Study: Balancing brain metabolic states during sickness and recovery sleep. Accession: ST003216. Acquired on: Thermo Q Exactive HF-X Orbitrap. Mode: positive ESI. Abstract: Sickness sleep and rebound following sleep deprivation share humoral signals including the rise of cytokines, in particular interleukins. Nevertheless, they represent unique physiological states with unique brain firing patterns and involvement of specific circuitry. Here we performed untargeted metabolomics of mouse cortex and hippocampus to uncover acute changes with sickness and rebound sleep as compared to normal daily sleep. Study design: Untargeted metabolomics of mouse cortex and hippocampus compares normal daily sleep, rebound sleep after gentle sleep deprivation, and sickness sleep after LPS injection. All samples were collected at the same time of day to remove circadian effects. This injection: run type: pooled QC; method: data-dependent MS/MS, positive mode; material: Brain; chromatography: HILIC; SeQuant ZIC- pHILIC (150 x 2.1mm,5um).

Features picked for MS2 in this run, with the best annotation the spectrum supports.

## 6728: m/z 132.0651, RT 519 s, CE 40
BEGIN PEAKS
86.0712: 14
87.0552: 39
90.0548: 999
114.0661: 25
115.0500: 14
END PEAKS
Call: C5H10NO3+; most likely C5H9NO3 as [M+H]+. No structure assigned. Class: Carboxylic acids and derivatives. Confidence 0.99.
Candidates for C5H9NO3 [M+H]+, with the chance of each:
N-acetylalanine, CC(=O)NC(C)C(=O)O (0.28)
not listed (0.72)
Assigned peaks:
90.0548 C3H8NO2+ loss of C2H2O

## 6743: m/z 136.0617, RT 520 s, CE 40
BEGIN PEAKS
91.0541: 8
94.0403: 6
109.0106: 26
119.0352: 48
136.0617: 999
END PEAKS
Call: The ion is C5H6N5+. Class: Imidazopyrimidines. Confidence 1.00.
Assigned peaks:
94.0403 C4H4N3+ loss of CH2N2
119.0352 C5H3N4+ loss of NH3
136.0617 precursor

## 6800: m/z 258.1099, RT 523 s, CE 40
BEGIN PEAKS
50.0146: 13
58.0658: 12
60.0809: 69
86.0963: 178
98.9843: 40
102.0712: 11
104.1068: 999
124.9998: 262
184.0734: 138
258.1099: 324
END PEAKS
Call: Putatively Glycero-3-phosphocholine (C8H20NO6P, [M+H]+): C[N+](C)(C)CCOP(=O)([O-])OCC(O)CO A positional isomer or stereoisomer could give the same spectrum. Belongs to Lipids and lipid-like molecules / Glycerophospholipids.
Assigned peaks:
58.0658 C3H8N+
60.0809 C3H10N+
86.0963 C5H12N+
98.9843 H4O4P+
104.1068 C5H14NO+
124.9998 C2H6O4P+
184.0734 C5H15NO4P+ loss of C3H6O2
258.1099 precursor

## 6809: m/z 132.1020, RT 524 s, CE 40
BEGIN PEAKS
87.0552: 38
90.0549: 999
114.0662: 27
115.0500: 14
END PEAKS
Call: The ion is C6H14NO2+. Class: Carboxylic acids and derivatives. Possibly formed in the source. Confidence 1.00.
Assigned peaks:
90.0549 C3H8NO2+ loss of C3H6

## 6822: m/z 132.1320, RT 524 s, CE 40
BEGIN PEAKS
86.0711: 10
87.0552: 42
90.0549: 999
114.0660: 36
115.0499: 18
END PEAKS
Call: Not annotated.

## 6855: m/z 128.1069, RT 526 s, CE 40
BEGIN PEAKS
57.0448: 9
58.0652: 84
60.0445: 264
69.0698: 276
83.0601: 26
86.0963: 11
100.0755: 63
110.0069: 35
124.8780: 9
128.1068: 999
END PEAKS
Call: The ion is C7H14NO+. Confidence 1.00.
Candidates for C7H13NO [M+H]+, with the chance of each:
N-cyclopentylacetamide, CC(=O)NC1CCCC1 (0.17)
2,4,4-trimethyl-5,6-dihydro-1,3-oxazine, CC1=NC(C)(C)CCO1 (0.04)
not listed (0.79)
Assigned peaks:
58.0652 C3H8N+ loss of C4H6O
60.0445 C2H6NO+ loss of C5H8
69.0698 C5H9+ loss of C2H5NO
86.0963 C5H12N+ loss of C2H2O
100.0755 C5H10NO+ loss of C2H4
128.1068 precursor

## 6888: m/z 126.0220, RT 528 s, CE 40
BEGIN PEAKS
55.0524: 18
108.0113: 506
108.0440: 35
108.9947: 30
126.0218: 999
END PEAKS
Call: C2H7NO3S, seen as [M+H]+; assigned to Taurine, NCCS(=O)(=O)O. Class: Organic sulfonic acids and derivatives. Confidence 0.92.
Candidates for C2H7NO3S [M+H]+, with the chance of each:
Taurine, NCCS(=O)(=O)O (0.92)
not listed (0.08)
Assigned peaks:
108.0113 C2H6NO2S+ loss of H2O
108.9947 C2H5O3S+ loss of NH3
126.0218 precursor

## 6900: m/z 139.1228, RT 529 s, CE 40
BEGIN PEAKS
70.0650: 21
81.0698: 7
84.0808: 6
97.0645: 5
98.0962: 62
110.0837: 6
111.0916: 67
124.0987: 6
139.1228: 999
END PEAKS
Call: The ion is C8H15N2+. Confidence 1.00.
Assigned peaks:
70.0650 C4H8N+ loss of C4H7N
81.0698 C6H9+ loss of C2H6N2
84.0808 C5H10N+ loss of C3H5N
98.0962 C6H12N+ loss of C2H3N
111.0916 C6H11N2+ loss of C2H4
139.1228 precursor

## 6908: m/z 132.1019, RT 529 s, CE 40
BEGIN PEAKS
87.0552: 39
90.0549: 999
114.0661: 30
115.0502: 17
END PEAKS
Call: C6H14NO2+; most likely C6H13NO2 as [M+H]+. No structure assigned. Class: Carboxylic acids and derivatives. Confidence 0.97.
Candidates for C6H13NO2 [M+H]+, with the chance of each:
2-(propan-2-ylamino)propanoic acid, CC(C)NC(C)C(=O)O (0.05)
Leucine, CC(C)CC(N)C(=O)O (0.05)
not listed (0.90)
Assigned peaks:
90.0549 C3H8NO2+ loss of C3H6

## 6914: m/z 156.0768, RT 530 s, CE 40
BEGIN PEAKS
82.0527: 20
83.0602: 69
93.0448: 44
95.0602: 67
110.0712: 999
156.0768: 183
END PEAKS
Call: Putatively histidine (C6H9N3O2, [M+H]+): NC(Cc1cnc[nH]1)C(=O)O. Class: Organic acids and derivatives / Carboxylic acids and derivatives.
Assigned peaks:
83.0602 C4H7N2+ (*Cc1cnc[nH]1)
93.0448 C5H5N2+ loss of CH5NO2
95.0602 C5H7N2+ loss of CH3NO2
110.0712 C5H8N3+ histidine immonium
156.0768 precursor

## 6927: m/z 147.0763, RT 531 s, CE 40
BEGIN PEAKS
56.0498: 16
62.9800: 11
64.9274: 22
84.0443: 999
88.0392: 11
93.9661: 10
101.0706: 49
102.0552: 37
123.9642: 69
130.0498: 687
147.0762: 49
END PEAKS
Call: [M+H]+, C5H10N2O3, C(CC(N)C(=O)O)C(N)=O, Glutamine [level 2] Regioisomers cannot be ruled out by MS2. Class: Carboxylic acids and derivatives.
Assigned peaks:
56.0498 C3H6N+ loss of C2H5NO3
84.0443 C4H6NO+ loss of CH5NO2
101.0706 C4H9N2O+ loss of CH2O2
102.0552 C4H8NO2+ loss of CH3NO
130.0498 C5H8NO3+ loss of NH3
147.0762 precursor

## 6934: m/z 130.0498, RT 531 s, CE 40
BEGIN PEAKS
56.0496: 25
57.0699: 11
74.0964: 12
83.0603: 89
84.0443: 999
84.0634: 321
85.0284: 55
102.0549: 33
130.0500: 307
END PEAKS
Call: C5H8NO3+; most likely C5H7NO3 as [M+H]+. No structure assigned. Confidence 0.90.
Candidates, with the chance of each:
Pyroglutamic acid, O=C1CCC(C(=O)O)N1 as [M+H]+ (0.21)
glutamic acid, NC(CCC(=O)O)C(=O)O as [M+H-H2O]+ (0.06)
4-Oxoproline, O=C1CNC(C(=O)O)C1 as [M+H]+ (0.06)
not listed (0.67)
Assigned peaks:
84.0443 C4H6NO+ loss of CH2O2
85.0284 C4H5O2+ loss of CH3NO
130.0500 precursor

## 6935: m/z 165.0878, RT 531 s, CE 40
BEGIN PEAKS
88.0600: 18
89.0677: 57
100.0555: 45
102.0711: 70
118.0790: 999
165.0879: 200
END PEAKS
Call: No annotation.

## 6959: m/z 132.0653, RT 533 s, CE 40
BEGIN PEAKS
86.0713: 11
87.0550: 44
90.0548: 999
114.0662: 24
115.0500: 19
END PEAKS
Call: C5H10NO3+; most likely C5H9NO3 as [M+H]+. No structure assigned. Class: Carboxylic acids and derivatives. Confidence 0.99.
Candidates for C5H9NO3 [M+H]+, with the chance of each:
N-acetylalanine, CC(=O)NC(C)C(=O)O (0.28)
not listed (0.72)
Assigned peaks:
90.0548 C3H8NO2+ loss of C2H2O

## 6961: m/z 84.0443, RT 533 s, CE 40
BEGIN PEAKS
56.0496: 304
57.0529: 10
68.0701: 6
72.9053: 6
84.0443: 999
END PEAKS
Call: The ion is C4H6NO+. Possibly formed in the source. Confidence 0.98.
Assigned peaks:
56.0496 C3H6N+ loss of CO
84.0443 precursor

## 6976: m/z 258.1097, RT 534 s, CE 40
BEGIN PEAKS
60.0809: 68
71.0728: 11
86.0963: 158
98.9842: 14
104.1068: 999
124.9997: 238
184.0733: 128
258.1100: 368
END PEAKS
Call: Unassigned.

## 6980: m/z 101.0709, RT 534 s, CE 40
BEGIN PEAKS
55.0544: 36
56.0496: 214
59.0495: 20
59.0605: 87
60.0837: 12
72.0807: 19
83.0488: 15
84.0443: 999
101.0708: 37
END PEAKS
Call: The ion is C4H9N2O+. Confidence 1.00.
Assigned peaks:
56.0496 C3H6N+ loss of CH3NO
59.0605 C2H7N2+ loss of C2H2O
84.0443 C4H6NO+ loss of NH3
101.0708 precursor

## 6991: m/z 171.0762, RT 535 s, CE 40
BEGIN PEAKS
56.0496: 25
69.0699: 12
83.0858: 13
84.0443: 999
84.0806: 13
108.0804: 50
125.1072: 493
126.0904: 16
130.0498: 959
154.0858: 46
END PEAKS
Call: The ion is C7H11N2O3+. Confidence 1.00.
Assigned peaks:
84.0443 C4H6NO+ loss of C3H5NO2
130.0498 C5H8NO3+ loss of C2H3N

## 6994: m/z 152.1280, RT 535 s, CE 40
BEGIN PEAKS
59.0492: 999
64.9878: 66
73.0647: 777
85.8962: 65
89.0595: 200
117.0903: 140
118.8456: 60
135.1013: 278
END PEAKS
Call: C6H18NO3+; most likely C6H14O3 as [M+NH4]+. No structure assigned. Class: Organooxygen compounds. Confidence 0.96.
Assigned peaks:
59.0492 C3H7O+ loss of C3H11NO2
73.0647 C4H9O+ loss of C2H9NO2
89.0595 C4H9O2+ loss of C2H9NO
117.0903 C6H13O2+ loss of H2O + NH3
135.1013 C6H15O3+ loss of NH3

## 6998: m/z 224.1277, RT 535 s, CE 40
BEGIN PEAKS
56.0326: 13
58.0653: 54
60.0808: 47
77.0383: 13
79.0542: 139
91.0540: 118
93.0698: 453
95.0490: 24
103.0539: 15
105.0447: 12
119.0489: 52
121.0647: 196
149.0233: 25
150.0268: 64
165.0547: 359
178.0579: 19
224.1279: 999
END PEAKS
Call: The ion is C12H18NO3+. Confidence 1.00.
Candidates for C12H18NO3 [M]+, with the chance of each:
tyrosine betaine, C[N+](C)(C)C(Cc1ccc(O)cc1)C(=O)O (0.10)
C[N+](C)(C)CC(OC(=O)O)c1ccccc1 (in silico) (0.05)
not listed (0.85)
Assigned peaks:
58.0653 C3H8N+
60.0808 C3H10N+
79.0542 C6H7+
91.0540 C7H7+
93.0698 C7H9+
95.0490 C6H7O+
119.0489 C8H7O+
121.0647 C8H9O+
165.0547 C9H9O3+ loss of C3H9N
224.1279 precursor

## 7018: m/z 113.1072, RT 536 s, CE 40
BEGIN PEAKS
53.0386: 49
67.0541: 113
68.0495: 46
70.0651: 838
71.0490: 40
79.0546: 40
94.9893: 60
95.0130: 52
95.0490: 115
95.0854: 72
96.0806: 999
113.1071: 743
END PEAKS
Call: C6H13N2+; most likely C6H12N2 as [M+H]+. No structure assigned. Confidence 0.86.
Assigned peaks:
53.0386 C4H5+ loss of C2H8N2
67.0541 C5H7+ loss of CH6N2
68.0495 C4H6N+ loss of C2H7N
70.0651 C4H8N+ loss of C2H5N
96.0806 C6H10N+ loss of NH3
113.1071 precursor

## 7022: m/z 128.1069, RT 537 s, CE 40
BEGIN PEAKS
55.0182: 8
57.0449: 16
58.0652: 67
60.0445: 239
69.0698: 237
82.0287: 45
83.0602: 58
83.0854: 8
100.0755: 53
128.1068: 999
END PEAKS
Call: The ion is C7H14NO+. Confidence 1.00.
Candidates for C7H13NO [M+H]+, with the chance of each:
N-cyclopentylacetamide, CC(=O)NC1CCCC1 (0.17)
2,4,4-trimethyl-5,6-dihydro-1,3-oxazine, CC1=NC(C)(C)CCO1 (0.04)
not listed (0.79)
Assigned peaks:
58.0652 C3H8N+ loss of C4H6O
60.0445 C2H6NO+ loss of C5H8
69.0698 C5H9+ loss of C2H5NO
100.0755 C5H10NO+ loss of C2H4
128.1068 precursor

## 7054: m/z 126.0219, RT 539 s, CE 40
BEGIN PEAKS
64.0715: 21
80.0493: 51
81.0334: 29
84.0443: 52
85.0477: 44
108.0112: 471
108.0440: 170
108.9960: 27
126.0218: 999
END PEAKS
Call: [M+H]+ of C2H7NO3S: Taurine, NCCS(=O)(=O)O, or an isomer much like it. Class: Organic sulfonic acids and derivatives. Confidence 0.95.
Candidates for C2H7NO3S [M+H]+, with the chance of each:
Taurine, NCCS(=O)(=O)O (0.47)
not listed (0.53)
Assigned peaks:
108.0112 C2H6NO2S+ loss of H2O
108.9960 C2H5O3S+ loss of NH3
126.0218 precursor

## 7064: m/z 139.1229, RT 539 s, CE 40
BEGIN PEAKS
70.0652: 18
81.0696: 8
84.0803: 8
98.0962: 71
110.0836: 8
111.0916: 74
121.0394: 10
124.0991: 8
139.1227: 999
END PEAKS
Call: The ion is C8H15N2+. Confidence 1.00.
Assigned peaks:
70.0652 C4H8N+ loss of C4H7N
81.0696 C6H9+ loss of C2H6N2
84.0803 C5H10N+ loss of C3H5N
98.0962 C6H12N+ loss of C2H3N
111.0916 C6H11N2+ loss of C2H4
139.1227 precursor

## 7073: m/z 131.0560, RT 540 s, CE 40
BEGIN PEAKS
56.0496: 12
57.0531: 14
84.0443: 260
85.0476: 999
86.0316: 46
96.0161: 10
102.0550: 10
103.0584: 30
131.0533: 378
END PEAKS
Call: Not annotated.
